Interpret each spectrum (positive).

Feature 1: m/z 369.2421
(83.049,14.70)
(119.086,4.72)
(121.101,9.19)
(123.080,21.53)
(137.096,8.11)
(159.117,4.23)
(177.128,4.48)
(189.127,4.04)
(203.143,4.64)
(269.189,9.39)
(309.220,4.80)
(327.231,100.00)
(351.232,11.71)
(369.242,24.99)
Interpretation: The ion is C24H33O3+. Likely class: Steroids and steroid derivatives. tR 230 s.
Peak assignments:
  369.242: precursor
  351.232: C24H31O2+
  327.231: C22H31O2+
  309.220: C22H29O+
  269.189: C19H25O+
  203.143: C14H19O+
  189.127: C13H17O+
  177.128: C12H17O+
  159.117: C12H15+
  137.096: C9H13O+
  123.080: C8H11O+
  121.101: C9H13+
  119.086: C9H11+
  83.049: C5H7O+

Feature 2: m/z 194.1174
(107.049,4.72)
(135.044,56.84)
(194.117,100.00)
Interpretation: The ion is C11H16NO2+. tR 247 s.
Peak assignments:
  194.117: precursor
  135.044: C8H7O2+
  107.049: C7H7O+

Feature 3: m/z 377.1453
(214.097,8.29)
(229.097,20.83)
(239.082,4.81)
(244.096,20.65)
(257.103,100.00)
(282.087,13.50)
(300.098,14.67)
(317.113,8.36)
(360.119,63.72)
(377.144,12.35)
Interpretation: The ion is C17H21N4O6+. Likely class: Pteridines and derivatives. tR 152 s.
Peak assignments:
  377.144: precursor
  360.119: C17H18N3O6+
  317.113: C16H17N2O5+
  300.098: C15H14N3O4+
  282.087: C15H12N3O3+
  257.103: C13H13N4O2+
  244.096: C12H12N4O2+•
  239.082: C14H11N2O2+
  229.097: C13H13N2O2+
  214.097: C12H12N3O+

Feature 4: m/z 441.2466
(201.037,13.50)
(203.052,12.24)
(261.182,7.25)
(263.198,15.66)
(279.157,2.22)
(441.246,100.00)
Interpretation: Likely formula C21H38O8 ([M+Na]+, ion C21H38NaO8+). tR 168 s.
Peak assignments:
  441.246: precursor
  279.157: C14H24NaO4+
  263.198: C15H28NaO2+
  261.182: C15H26NaO2+
  203.052: C6H12NaO6+
  201.037: C6H10NaO6+

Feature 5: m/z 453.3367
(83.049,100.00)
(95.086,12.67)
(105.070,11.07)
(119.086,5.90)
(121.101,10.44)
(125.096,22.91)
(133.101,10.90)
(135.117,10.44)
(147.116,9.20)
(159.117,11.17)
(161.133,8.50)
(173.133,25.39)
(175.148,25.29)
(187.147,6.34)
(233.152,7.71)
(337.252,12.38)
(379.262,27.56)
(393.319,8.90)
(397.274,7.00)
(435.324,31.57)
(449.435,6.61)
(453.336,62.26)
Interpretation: The ion is C30H45O3+. tR 220 s.
Peak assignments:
  453.336: precursor
  435.324: C30H43O2+
  397.274: C26H37O3+
  379.262: C26H35O2+
  337.252: C24H33O+
  187.147: C14H19+
  175.148: C13H19+
  173.133: C13H17+
  161.133: C12H17+
  159.117: C12H15+
  147.116: C11H15+
  135.117: C10H15+
  133.101: C10H13+
  125.096: C8H13O+
  121.101: C9H13+
  119.086: C9H11+
  105.070: C8H9+
  95.086: C7H11+
  83.049: C5H7O+

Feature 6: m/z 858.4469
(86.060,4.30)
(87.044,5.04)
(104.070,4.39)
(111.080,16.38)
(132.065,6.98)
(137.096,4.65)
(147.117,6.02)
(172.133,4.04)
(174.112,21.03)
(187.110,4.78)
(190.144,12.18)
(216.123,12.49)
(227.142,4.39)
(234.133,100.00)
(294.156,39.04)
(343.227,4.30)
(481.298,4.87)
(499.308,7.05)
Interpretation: The ion is C42H68NO17+. Likely class: Steroids and steroid derivatives. tR 175 s.
Peak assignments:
  343.227: C22H31O3+
  234.133: C10H20NO5+
  227.142: C16H19O+
  216.123: C10H18NO4+
  190.144: C9H20NO3+
  174.112: C8H16NO3+
  172.133: C9H18NO2+
  147.117: C11H15+
  137.096: C9H13O+
  132.065: C5H10NO3+
  111.080: C7H11O+
  104.070: C4H10NO2+
  87.044: C4H7O2+
  86.060: C4H8NO+

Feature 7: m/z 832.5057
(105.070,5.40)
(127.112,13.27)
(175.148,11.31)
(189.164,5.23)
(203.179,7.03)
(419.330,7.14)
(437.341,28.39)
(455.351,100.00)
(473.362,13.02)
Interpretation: Likely formula C42H70O15 ([M+NH4]+, ion C42H74NO15+). Likely class: Steroids and steroid derivatives. tR 168 s.
Peak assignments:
  473.362: C30H49O4+
  455.351: C30H47O3+
  437.341: C30H45O2+
  419.330: C30H43O+
  203.179: C15H23+
  189.164: C14H21+
  175.148: C13H19+
  127.112: C8H15O+
  105.070: C8H9+

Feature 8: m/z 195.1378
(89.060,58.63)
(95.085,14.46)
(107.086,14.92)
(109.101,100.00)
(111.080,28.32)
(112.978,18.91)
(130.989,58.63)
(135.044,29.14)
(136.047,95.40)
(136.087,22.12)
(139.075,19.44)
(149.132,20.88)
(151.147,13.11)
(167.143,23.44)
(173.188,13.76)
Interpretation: The ion is C12H19O2+. tR 250 s.
Peak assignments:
  167.143: C11H19O+
  151.147: C11H19+
  149.132: C11H17+
  139.075: C8H11O2+
  111.080: C7H11O+
  109.101: C8H13+
  107.086: C8H11+
  95.085: C7H11+

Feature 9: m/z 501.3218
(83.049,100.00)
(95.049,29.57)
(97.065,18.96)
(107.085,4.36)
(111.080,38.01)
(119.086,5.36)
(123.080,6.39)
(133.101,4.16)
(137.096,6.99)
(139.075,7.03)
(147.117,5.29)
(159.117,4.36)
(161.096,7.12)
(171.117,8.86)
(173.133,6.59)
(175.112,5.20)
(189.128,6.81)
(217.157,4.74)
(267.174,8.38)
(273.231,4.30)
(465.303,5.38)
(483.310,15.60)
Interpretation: The ion is C30H45O6+. Likely class: Steroids and steroid derivatives. tR 219 s.
Peak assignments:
  483.310: C30H43O5+
  267.174: C19H23O+
  189.128: C13H17O+
  175.112: C12H15O+
  173.133: C13H17+
  171.117: C13H15+
  161.096: C11H13O+
  159.117: C12H15+
  147.117: C11H15+
  139.075: C8H11O2+
  137.096: C9H13O+
  133.101: C10H13+
  123.080: C8H11O+
  119.086: C9H11+
  111.080: C7H11O+
  107.085: C8H11+
  97.065: C6H9O+
  95.049: C6H7O+
  83.049: C5H7O+
Structure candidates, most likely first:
  Cucurbitacin F, CC(C)(O)C=CC(=O)C(C)(O)C1C(O)CC2(C)C3CC=C4C(CC(O)C(O)C4(C)C)C3(C)C(=O)CC12C as [M+H-H2O]+: 0.30
  CC(C)C=CC(=O)C(C)(O)C1C(O)CC2(C)C3CC=C4C(CC(O)C(=O)C4(C)C)C3(C)C(=O)CC12C as [M+H]+: 0.09
  11-Deoxocucurbitacin I, CC(C)(O)C=CC(=O)C(C)(O)C1C(O)CC2(C)C3CC=C4C(C=C(O)C(=O)C4(C)C)C3(C)CCC12C as [M+H]+: 0.05
  CC(C)(O)C=CC(=O)C(C)(O)C1CCC2(C)C3CC=C4C(CC(O)C(=O)C4(C)C)C3(C)C(=O)CC12C as [M+H]+: 0.04
  2-deoxycucurbitacin D, CC(C)(O)C=CC(=O)C(C)(O)C1C(O)CC2(C)C3CC=C4C(CCC(=O)C4(C)C)C3(C)C(=O)CC12C as [M+H]+: 0.03
  other: 0.49

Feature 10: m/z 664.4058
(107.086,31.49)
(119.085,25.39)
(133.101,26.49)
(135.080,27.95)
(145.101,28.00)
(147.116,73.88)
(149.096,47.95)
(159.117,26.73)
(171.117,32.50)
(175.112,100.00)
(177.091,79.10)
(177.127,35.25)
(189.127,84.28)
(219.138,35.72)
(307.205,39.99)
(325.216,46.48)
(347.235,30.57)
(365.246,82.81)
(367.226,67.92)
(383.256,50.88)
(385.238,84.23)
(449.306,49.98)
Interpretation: Likely formula C36H54O10 ([M+NH4]+, ion C36H58NO10+). Likely class: Steroids and steroid derivatives. tR 275 s.
Peak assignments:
  367.226: C24H31O3+
  365.246: C25H33O2+
  325.216: C22H29O2+
  307.205: C22H27O+
  219.138: C14H19O2+
  189.127: C13H17O+
  177.127: C12H17O+
  177.091: C11H13O2+
  175.112: C12H15O+
  171.117: C13H15+
  159.117: C12H15+
  149.096: C10H13O+
  147.116: C11H15+
  145.101: C11H13+
  135.080: C9H11O+
  133.101: C10H13+
  119.085: C9H11+
  107.086: C8H11+

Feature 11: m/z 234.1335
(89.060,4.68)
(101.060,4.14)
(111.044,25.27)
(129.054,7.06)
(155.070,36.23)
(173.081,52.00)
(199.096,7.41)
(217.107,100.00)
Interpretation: The ion is C10H20NO5+. tR 139 s.
Peak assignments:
  217.107: C10H17O5+
  199.096: C10H15O4+
  173.081: C8H13O4+
  155.070: C8H11O3+
  129.054: C6H9O3+
  111.044: C6H7O2+
  101.060: C5H9O2+
  89.060: C4H9O2+

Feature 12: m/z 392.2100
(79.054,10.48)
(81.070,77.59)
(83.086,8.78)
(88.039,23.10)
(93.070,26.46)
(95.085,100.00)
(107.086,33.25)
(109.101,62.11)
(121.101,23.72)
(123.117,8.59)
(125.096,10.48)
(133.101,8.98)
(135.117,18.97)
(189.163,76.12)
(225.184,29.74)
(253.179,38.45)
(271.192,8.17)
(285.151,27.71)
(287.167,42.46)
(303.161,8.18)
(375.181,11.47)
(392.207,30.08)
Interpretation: Likely formula C18H33NO6S ([M+H]+, ion C18H34NO6S+). tR 175 s.
Peak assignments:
  392.207: precursor
  287.167: C15H27O3S+
  253.179: C15H25O3+
  225.184: C14H25O2+
  189.163: C14H21+
  135.117: C10H15+
  133.101: C10H13+
  125.096: C8H13O+
  123.117: C9H15+
  121.101: C9H13+
  109.101: C8H13+
  107.086: C8H11+
  95.085: C7H11+
  93.070: C7H9+
  88.039: C3H6NO2+
  83.086: C6H11+
  81.070: C6H9+
  79.054: C6H7+

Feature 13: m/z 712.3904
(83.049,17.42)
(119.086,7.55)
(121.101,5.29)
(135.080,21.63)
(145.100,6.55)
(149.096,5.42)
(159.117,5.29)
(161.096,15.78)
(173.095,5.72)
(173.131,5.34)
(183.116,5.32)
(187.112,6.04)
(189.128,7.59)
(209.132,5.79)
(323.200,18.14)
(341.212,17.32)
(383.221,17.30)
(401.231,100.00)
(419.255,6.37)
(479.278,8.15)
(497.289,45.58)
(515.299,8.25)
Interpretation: Likely formula C36H54O13 ([M+NH4]+, ion C36H58NO13+). Likely class: Steroids and steroid derivatives. tR 168 s.
Peak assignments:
  515.299: C30H43O7+
  401.231: C24H33O5+
  383.221: C24H31O4+
  341.212: C22H29O3+
  323.200: C22H27O2+
  209.132: C16H17+
  189.128: C13H17O+
  187.112: C13H15O+
  183.116: C14H15+
  173.131: C13H17+
  173.095: C12H13O+
  161.096: C11H13O+
  159.117: C12H15+
  149.096: C10H13O+
  145.100: C11H13+
  135.080: C9H11O+
  121.101: C9H13+
  119.086: C9H11+
  83.049: C5H7O+

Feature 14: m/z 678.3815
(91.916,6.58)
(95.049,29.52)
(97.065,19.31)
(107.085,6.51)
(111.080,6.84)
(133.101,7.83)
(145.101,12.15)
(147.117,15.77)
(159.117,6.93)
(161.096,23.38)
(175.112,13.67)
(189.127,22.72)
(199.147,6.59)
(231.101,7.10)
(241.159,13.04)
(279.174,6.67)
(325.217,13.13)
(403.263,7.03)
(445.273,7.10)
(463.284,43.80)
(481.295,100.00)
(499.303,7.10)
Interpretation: The ion is C36H56NO11+. Likely class: Steroids and steroid derivatives. tR 224 s.
Peak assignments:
  481.295: C30H41O5+
  325.217: C22H29O2+
  279.174: C20H23O+
  241.159: C17H21O+
  231.101: C14H15O3+
  199.147: C15H19+
  189.127: C13H17O+
  175.112: C12H15O+
  161.096: C11H13O+
  159.117: C12H15+
  147.117: C11H15+
  145.101: C11H13+
  133.101: C10H13+
  111.080: C7H11O+
  107.085: C8H11+
  97.065: C6H9O+
  95.049: C6H7O+

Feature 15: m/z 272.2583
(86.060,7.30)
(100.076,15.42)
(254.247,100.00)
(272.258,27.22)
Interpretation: Likely formula C16H33NO2 ([M+H]+, ion C16H34NO2+). tR 272 s.
Peak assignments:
  272.258: precursor
  254.247: C16H32NO+
  100.076: C5H10NO+
  86.060: C4H8NO+
Structure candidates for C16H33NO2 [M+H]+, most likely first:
  CCCCCCCCCCCCN1CCOC(O)C1 (in silico): 0.11
  other: 0.89

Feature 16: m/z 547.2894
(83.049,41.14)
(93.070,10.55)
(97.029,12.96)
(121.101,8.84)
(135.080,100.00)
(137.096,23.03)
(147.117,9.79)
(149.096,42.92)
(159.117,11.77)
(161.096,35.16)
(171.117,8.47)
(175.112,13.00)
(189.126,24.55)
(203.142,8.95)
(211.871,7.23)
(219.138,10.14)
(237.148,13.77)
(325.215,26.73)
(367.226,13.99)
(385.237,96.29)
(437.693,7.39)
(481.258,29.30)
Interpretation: The ion is C30H43O9+. Likely class: Steroids and steroid derivatives. tR 174 s.
Peak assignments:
  481.258: C29H37O6+
  385.237: C24H33O4+
  367.226: C24H31O3+
  325.215: C22H29O2+
  237.148: C14H21O3+
  219.138: C14H19O2+
  189.126: C13H17O+
  175.112: C12H15O+
  171.117: C13H15+
  161.096: C11H13O+
  159.117: C12H15+
  149.096: C10H13O+
  147.117: C11H15+
  137.096: C9H13O+
  135.080: C9H11O+
  121.101: C9H13+
  97.029: C5H5O2+
  93.070: C7H9+
  83.049: C5H7O+
Structure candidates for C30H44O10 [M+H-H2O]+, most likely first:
  CC(=O)C1C(O)CC2(C)C3CC=C4C(CC(OC5OC(CO)C(O)C(O)C5O)C(=O)C4(C)C)C3(C)C(=O)CC12C: 0.25
  other: 0.75

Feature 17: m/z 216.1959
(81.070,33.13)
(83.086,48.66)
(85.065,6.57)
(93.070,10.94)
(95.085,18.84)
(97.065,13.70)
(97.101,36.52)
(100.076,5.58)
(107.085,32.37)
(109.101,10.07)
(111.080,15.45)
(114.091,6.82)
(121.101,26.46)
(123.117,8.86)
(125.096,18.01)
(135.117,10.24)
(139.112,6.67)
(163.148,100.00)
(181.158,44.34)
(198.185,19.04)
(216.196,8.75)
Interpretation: The ion is C12H26NO2+. tR 206 s.
Peak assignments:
  216.196: precursor
  198.185: C12H24NO+
  181.158: C12H21O+
  163.148: C12H19+
  139.112: C9H15O+
  135.117: C10H15+
  123.117: C9H15+
  121.101: C9H13+
  114.091: C6H12NO+
  111.080: C7H11O+
  109.101: C8H13+
  107.085: C8H11+
  100.076: C5H10NO+
  97.101: C7H13+
  97.065: C6H9O+
  95.085: C7H11+
  93.070: C7H9+
  85.065: C5H9O+
  83.086: C6H11+
  81.070: C6H9+

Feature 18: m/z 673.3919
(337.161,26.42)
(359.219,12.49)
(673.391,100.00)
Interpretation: The ion is C36H58NaO10+. Likely class: Steroids and steroid derivatives. tR 180 s.
Peak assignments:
  673.391: precursor
  359.219: C20H32NaO4+
  337.161: C16H26NaO6+

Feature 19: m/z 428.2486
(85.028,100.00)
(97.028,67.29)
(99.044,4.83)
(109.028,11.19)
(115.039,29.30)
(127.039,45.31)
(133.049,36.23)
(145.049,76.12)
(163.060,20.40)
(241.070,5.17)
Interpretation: Likely formula C18H34O10 ([M+NH4]+, ion C18H38NO10+). Likely class: Fatty Acyls. tR 171 s.
Peak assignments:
  163.060: C6H11O5+
  145.049: C6H9O4+
  133.049: C5H9O4+
  127.039: C6H7O3+
  115.039: C5H7O3+
  109.028: C6H5O2+
  99.044: C5H7O2+
  97.028: C5H5O2+
  85.028: C4H5O2+

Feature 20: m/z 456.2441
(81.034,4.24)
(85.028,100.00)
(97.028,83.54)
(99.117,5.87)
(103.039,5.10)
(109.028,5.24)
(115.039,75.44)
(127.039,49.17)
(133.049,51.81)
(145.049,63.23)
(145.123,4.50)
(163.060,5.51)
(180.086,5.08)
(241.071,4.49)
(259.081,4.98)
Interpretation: Likely formula C19H34O11 ([M+NH4]+, ion C19H38NO11+). tR 170 s.
Peak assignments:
  241.071: C11H13O6+
  180.086: C6H14NO5+
  163.060: C6H11O5+
  145.123: C8H17O2+
  145.049: C6H9O4+
  133.049: C5H9O4+
  127.039: C6H7O3+
  115.039: C5H7O3+
  109.028: C6H5O2+
  103.039: C4H7O3+
  99.117: C7H15+
  97.028: C5H5O2+
  85.028: C4H5O2+
  81.034: C5H5O+

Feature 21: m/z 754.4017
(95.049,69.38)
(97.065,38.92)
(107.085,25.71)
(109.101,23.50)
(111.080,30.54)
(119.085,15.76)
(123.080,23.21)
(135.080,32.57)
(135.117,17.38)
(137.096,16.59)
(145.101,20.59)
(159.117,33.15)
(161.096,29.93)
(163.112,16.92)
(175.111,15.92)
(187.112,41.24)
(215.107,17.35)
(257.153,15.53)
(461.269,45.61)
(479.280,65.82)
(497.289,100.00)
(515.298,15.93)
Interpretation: Tentative composition C38H60NO14+. tR 169 s.
Peak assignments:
  515.298: C30H43O7+
  497.289: C30H41O6+
  257.153: C17H21O2+
  215.107: C14H15O2+
  187.112: C13H15O+
  175.111: C12H15O+
  163.112: C11H15O+
  161.096: C11H13O+
  159.117: C12H15+
  145.101: C11H13+
  137.096: C9H13O+
  135.117: C10H15+
  135.080: C9H11O+
  123.080: C8H11O+
  119.085: C9H11+
  111.080: C7H11O+
  109.101: C8H13+
  107.085: C8H11+
  97.065: C6H9O+
  95.049: C6H7O+

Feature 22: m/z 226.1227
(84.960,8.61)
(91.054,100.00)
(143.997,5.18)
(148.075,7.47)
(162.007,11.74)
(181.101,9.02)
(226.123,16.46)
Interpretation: The ion is C15H16NO+. tR 264 s.
Peak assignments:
  226.123: precursor
  181.101: C14H13+
  148.075: C9H10NO+
  91.054: C7H7+

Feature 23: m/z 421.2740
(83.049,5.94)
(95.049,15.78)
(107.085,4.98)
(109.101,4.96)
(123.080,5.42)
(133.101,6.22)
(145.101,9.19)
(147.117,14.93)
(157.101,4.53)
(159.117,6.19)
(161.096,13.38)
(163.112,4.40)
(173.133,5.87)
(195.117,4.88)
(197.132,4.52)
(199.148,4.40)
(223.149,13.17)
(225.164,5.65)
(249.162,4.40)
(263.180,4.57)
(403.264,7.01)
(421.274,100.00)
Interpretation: The ion is C28H37O3+. tR 266 s.
Peak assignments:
  421.274: precursor
  403.264: C28H35O2+
  263.180: C20H23+
  225.164: C17H21+
  199.148: C15H19+
  197.132: C15H17+
  195.117: C15H15+
  173.133: C13H17+
  163.112: C11H15O+
  161.096: C11H13O+
  159.117: C12H15+
  157.101: C12H13+
  147.117: C11H15+
  145.101: C11H13+
  133.101: C10H13+
  123.080: C8H11O+
  109.101: C8H13+
  107.085: C8H11+
  95.049: C6H7O+
  83.049: C5H7O+

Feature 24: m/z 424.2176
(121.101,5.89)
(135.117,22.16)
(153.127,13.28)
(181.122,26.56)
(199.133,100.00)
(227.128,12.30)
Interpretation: Likely formula C18H30O10 ([M+NH4]+, ion C18H34NO10+). Likely class: Fatty Acyls. tR 157 s.
Peak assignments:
  227.128: C12H19O4+
  199.133: C11H19O3+
  181.122: C11H17O2+
  153.127: C10H17O+
  135.117: C10H15+
  121.101: C9H13+

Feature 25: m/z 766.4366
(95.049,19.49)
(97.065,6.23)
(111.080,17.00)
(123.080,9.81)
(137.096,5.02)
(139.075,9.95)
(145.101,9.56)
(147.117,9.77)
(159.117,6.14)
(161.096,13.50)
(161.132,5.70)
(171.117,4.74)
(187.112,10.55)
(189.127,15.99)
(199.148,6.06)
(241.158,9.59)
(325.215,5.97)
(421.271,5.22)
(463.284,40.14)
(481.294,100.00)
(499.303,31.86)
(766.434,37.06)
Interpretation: Likely formula C40H60O13 ([M+NH4]+, ion C40H64NO13+). Likely class: Steroids and steroid derivatives. tR 221 s.
Peak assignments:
  766.434: precursor
  481.294: C30H41O5+
  325.215: C22H29O2+
  241.158: C17H21O+
  199.148: C15H19+
  189.127: C13H17O+
  187.112: C13H15O+
  171.117: C13H15+
  161.132: C12H17+
  161.096: C11H13O+
  159.117: C12H15+
  147.117: C11H15+
  145.101: C11H13+
  139.075: C8H11O2+
  137.096: C9H13O+
  123.080: C8H11O+
  111.080: C7H11O+
  97.065: C6H9O+
  95.049: C6H7O+

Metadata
Organism: Cucumis melo
Mass spectrometer: Q Exactive
Study design: Melon seeds were treated with Bacillus subtilis NCIB 3610 wild type or mutants in extracellular matrix components, and metabolites of 5-day radicles were profiled. The study asks how matrix components change the metabolism of the plant root, compared with untreated seeds.
Extract: methanol
Treatment: Bacillus subtilis tasA mutant
Material: radicle section (root)
Time: 5 days after seed treatment
Root section: mitad
Project: Roots metabolome analysis bacteria
